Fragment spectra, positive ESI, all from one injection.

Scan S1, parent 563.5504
++++ [above 70% of base peak] at m/z 282.279 [C18H36NO+].
++ [10-30%] at m/z 69.071 [C5H9+], 83.086 [C6H11+], 90.977, 97.102 [C7H13+], 135.117 [C10H15+], 247.242 [C18H31+], 265.253 [C18H33O+], 283.283, 349.212.
Composition C36H71N2O2+; not identified further. Likely class: Fatty Acyls. It comes off at 6.6 min.

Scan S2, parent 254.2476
++++ [above 70% of base peak] at m/z 254.248 [C16H32NO+ (precursor)].
+++ [30-70%] at m/z 69.071 [C5H9+ (C11H23NO lost)], 83.086 [C6H11+ (C10H21NO lost)], 212.237 [C14H30N+ (C2H2O lost)].
++ [10-30%] at m/z 55.055 [C4H7+ (C12H25NO lost)], 57.071 [C4H9+ (C12H23NO lost)], 60.045 [C2H6NO+ (C14H26 lost)], 97.102 [C7H13+ (C9H19NO lost)], 121.102 [C9H13+ (C7H19NO lost)], 185.889.
Composition C16H32NO+; not identified further. It comes off at 6.6 min.
Candidates, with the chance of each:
  0.12 N-[(Z)-tetradec-9-enyl]acetamide, CCCCC=CCCCCCCCCNC(C)=O as [M+H]+
  0.07 N-(3-hydroxytetradecan-2-yl)acetamide, CCCCCCCCCCCC(O)C(C)NC(C)=O as [M+H-H2O]+
  0.81 other

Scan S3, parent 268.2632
++++ [above 70% of base peak] at m/z 268.263 [C17H34NO+ (precursor)].
+++ [30-70%] at m/z 57.071 [C4H9+], 69.071 [C5H9+ (C12H25NO lost)], 83.086 [C6H11+ (C11H23NO lost)], 90.977, 97.102 [C7H13+ (C10H21NO lost)], 226.253 [C15H32N+ (C2H2O lost)].
++ [10-30%] at m/z 60.045 [C2H6NO+], 71.086 [C5H11+ (C12H23NO lost)], 88.076 [C4H10NO+ (C13H24 lost)].
Composition C17H34NO+; not identified further. It comes off at 6.7 min.

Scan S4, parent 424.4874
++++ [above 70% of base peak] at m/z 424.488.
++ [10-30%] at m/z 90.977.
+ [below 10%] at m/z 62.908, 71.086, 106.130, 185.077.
No confident match or formula. It comes off at 6.8 min.

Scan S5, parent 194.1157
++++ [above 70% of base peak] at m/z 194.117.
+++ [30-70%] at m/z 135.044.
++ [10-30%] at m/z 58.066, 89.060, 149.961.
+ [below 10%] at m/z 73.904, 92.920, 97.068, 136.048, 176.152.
No annotation. It comes off at 7.0 min.

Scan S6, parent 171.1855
++++ [above 70% of base peak] at m/z 100.112 [C6H14N+ (C4H9N lost)].
+++ [30-70%] at m/z 109.102.
++ [10-30%] at m/z 67.055 [C5H7+ (C5H16N2 lost)], 128.143 [C8H18N+ (C2H5N lost)], 155.107.
+ [below 10%] at m/z 72.045, 72.082 [C4H10N+ (C6H13N lost)], 89.071, 101.116, 171.186 [C10H23N2+ (precursor)].
Ion C10H23N2+, likely [M+H]+ of C10H22N2; structure open. It comes off at 7.2 min.

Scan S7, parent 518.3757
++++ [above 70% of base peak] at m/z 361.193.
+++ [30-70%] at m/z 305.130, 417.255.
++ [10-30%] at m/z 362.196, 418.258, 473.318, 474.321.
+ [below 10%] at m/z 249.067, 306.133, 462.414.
No confident match or formula. It comes off at 7.5 min.

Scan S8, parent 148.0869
++++ [above 70% of base peak] at m/z 67.030 [C3H3N2+ (C5H7N lost)].
++ [10-30%] at m/z 107.061 [C6H7N2+ (C2H3N lost)], 148.087 [C8H10N3+ (precursor)].
+ [below 10%] at m/z 66.035 [C4H4N+ (C4H6N2 lost)], 108.056, 108.068, 109.076, 122.071, 123.965, 124.968.
Composition C8H10N3+; not identified further. It comes off at 7.6 min.
Candidates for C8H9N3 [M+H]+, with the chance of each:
  0.19 5,7-dimethylimidazo[1,2-a]pyrimidine, Cc1cc(C)n2ccnc2n1
  0.81 other

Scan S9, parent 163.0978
++++ [above 70% of base peak] at m/z 122.071 [C6H8N3+ (C2H3N lost)].
+++ [30-70%] at m/z 54.035 [C3H4N+ (C5H7N3 lost)], 81.045 [C4H5N2+ (C4H6N2 lost)], 82.053, 123.079 [C6H9N3+•], 136.087 [C7H10N3+ (HCN lost)], 163.098 [C8H11N4+ (precursor)].
++ [10-30%] at m/z 95.061 [C5H7N2+ (C3H4N2 lost)], 97.076 [C5H9N2+ (C3H2N2 lost)], 121.064 [C6H7N3+•].
Composition C8H11N4+; not identified further. It comes off at 7.7 min.

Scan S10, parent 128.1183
++++ [above 70% of base peak] at m/z 111.092 [C6H11N2+ (NH3 lost)].
+++ [30-70%] at m/z 70.066 [C4H8N+ (C2H6N2 lost)].
++ [10-30%] at m/z 59.061 [C2H7N2+ (C4H7N lost)], 60.045, 85.077 [C4H9N2+ (C2H5N lost)], 128.118 [C6H14N3+ (precursor)].
+ [below 10%] at m/z 72.081 [C4H10N+ (C2H4N2 lost)], 83.061 [C4H7N2+ (C2H7N lost)], 84.081 [C5H10N+ (CH4N2 lost)], 112.095.
Composition C6H14N3+; not identified further. It comes off at 7.7 min.
Candidates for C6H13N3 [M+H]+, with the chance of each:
  0.10 2-(2-methyl-4,5-dihydroimidazol-1-yl)ethanamine, CC1=NCCN1CCN
  0.90 other

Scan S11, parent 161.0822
++++ [above 70% of base peak] at m/z 120.056 [C6H6N3+ (C2H3N lost)], 121.064 [C6H7N3+•], 161.082 [C8H9N4+ (precursor)].
+++ [30-70%] at m/z 80.037 [C4H4N2+•], 122.071 [C6H8N3+ (C2HN lost)].
++ [10-30%] at m/z 54.035 [C3H4N+ (C5H5N3 lost)], 81.045 [C4H5N2+ (C4H4N2 lost)], 82.053, 93.045 [C5H5N2+ (C3H4N2 lost)], 136.087.
Composition C8H9N4+; not identified further. It comes off at 7.7 min.

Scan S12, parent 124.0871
++++ [above 70% of base peak] at m/z 124.087 [C6H10N3+ (precursor)].
++ [10-30%] at m/z 81.045 [C4H5N2+ (C2H5N lost)], 82.053, 83.061 [C4H7N2+ (C2H3N lost)].
+ [below 10%] at m/z 54.035 [C3H4N+ (C3H6N2 lost)], 56.050 [C3H6N+ (C3H4N2 lost)], 83.057, 84.045, 95.061 [C5H7N2+ (CH3N lost)], 107.061 [C6H7N2+ (NH3 lost)].
Composition C6H10N3+; not identified further. It comes off at 7.8 min.

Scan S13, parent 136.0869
++++ [above 70% of base peak] at m/z 136.087 [C7H10N3+ (precursor)].
+++ [30-70%] at m/z 95.061 [C5H7N2+ (C2H3N lost)], 96.069, 109.076 [C6H9N2+ (HCN lost)].
++ [10-30%] at m/z 54.035 [C3H4N+ (C4H6N2 lost)], 55.042, 56.050 [C3H6N+ (C4H4N2 lost)], 96.056 [C4H6N3+ (C3H4 lost)], 111.056, 134.072.
Composition C7H10N3+; not identified further. It comes off at 7.8 min.

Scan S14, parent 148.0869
++++ [above 70% of base peak] at m/z 67.030 [C3H3N2+ (C5H7N lost)].
++ [10-30%] at m/z 107.061 [C6H7N2+ (C2H3N lost)], 108.068 [C6H8N2+•], 148.087 [C8H10N3+ (precursor)].
+ [below 10%] at m/z 66.035 [C4H4N+ (C4H6N2 lost)], 91.886, 91.889, 108.056, 122.072, 123.964.
Composition C8H10N3+; not identified further. It comes off at 8.0 min.
Candidates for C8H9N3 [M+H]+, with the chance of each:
  0.19 5,7-dimethylimidazo[1,2-a]pyrimidine, Cc1cc(C)n2ccnc2n1
  0.81 other

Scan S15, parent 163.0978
++++ [above 70% of base peak] at m/z 122.071 [C6H8N3+ (C2H3N lost)], 163.098 [C8H11N4+ (precursor)].
+++ [30-70%] at m/z 54.035 [C3H4N+ (C5H7N3 lost)], 81.045 [C4H5N2+ (C4H6N2 lost)], 82.053, 136.087 [C7H10N3+ (HCN lost)].
++ [10-30%] at m/z 83.061 [C4H7N2+ (C4H4N2 lost)], 123.079 [C6H9N3+•], 140.082.
+ [below 10%] at m/z 95.061 [C5H7N2+ (C3H4N2 lost)].
Composition C8H11N4+; not identified further. It comes off at 8.1 min.

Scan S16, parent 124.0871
++++ [above 70% of base peak] at m/z 124.087 [C6H10N3+ (precursor)].
++ [10-30%] at m/z 81.045 [C4H5N2+ (C2H5N lost)], 82.053, 83.061 [C4H7N2+ (C2H3N lost)].
+ [below 10%] at m/z 54.035 [C3H4N+ (C3H6N2 lost)], 56.050 [C3H6N+ (C3H4N2 lost)], 68.050 [C4H6N+ (C2H4N2 lost)], 83.057, 84.045, 107.061 [C6H7N2+ (NH3 lost)].
Composition C6H10N3+; not identified further. It comes off at 8.1 min.

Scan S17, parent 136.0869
++++ [above 70% of base peak] at m/z 136.087 [C7H10N3+ (precursor)].
+++ [30-70%] at m/z 95.061 [C5H7N2+ (C2H3N lost)], 96.069, 109.076 [C6H9N2+ (HCN lost)].
++ [10-30%] at m/z 55.042, 96.056 [C4H6N3+ (C3H4 lost)], 134.071.
+ [below 10%] at m/z 69.045 [C3H5N2+ (C4H5N lost)], 93.045 [C5H5N2+ (C2H5N lost)], 111.055.
Composition C7H10N3+; not identified further. It comes off at 8.1 min.

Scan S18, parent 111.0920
++++ [above 70% of base peak] at m/z 111.092 [C6H11N2+ (precursor)].
++ [10-30%] at m/z 69.045 [C3H5N2+ (C3H6 lost)], 70.066 [C4H8N+ (C2H3N lost)], 88.005, 89.002, 97.010.
+ [below 10%] at m/z 68.050 [C4H6N+ (C2H5N lost)], 71.061 [C3H7N2+ (C3H4 lost)], 95.061 [C5H7N2+ (CH4 lost)], 98.008.
Composition C6H11N2+; not identified further. It comes off at 8.2 min.

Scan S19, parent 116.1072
++++ [above 70% of base peak] at m/z 74.097 [C4H12N+ (C2H2O lost)], 98.097 [C6H12N+ (H2O lost)], 100.112.
+++ [30-70%] at m/z 72.081 [C4H10N+ (C2H4O lost)], 116.107 [C6H14NO+ (precursor)].
++ [10-30%] at m/z 58.066 [C3H8N+ (C3H6O lost)], 70.066 [C4H8N+ (C2H6O lost)], 73.077, 81.070 [C6H9+ (H2O + NH3 lost)].
+ [below 10%] at m/z 59.061.
Composition C6H14NO+; not identified further. It comes off at 8.2 min.

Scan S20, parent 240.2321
++++ [above 70% of base peak] at m/z 240.232 [C15H30NO+ (precursor)].
+++ [30-70%] at m/z 69.071 [C5H9+ (C10H21NO lost)], 111.117 [C8H15+ (C7H15NO lost)], 198.222 [C13H28N+ (C2H2O lost)].
++ [10-30%] at m/z 55.055 [C4H7+ (C11H23NO lost)], 57.071 [C4H9+ (C11H21NO lost)], 60.045 [C2H6NO+ (C13H24 lost)], 83.086 [C6H11+ (C9H19NO lost)], 85.102 [C6H13+ (C9H17NO lost)], 97.102 [C7H13+ (C8H17NO lost)].
Composition C15H30NO+; not identified further. It comes off at 8.2 min.

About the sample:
Species: Homo sapiens
Mass spectrometer: Q Exactive
Study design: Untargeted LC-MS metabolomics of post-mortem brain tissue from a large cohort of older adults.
Material: brain tissue
Dataset: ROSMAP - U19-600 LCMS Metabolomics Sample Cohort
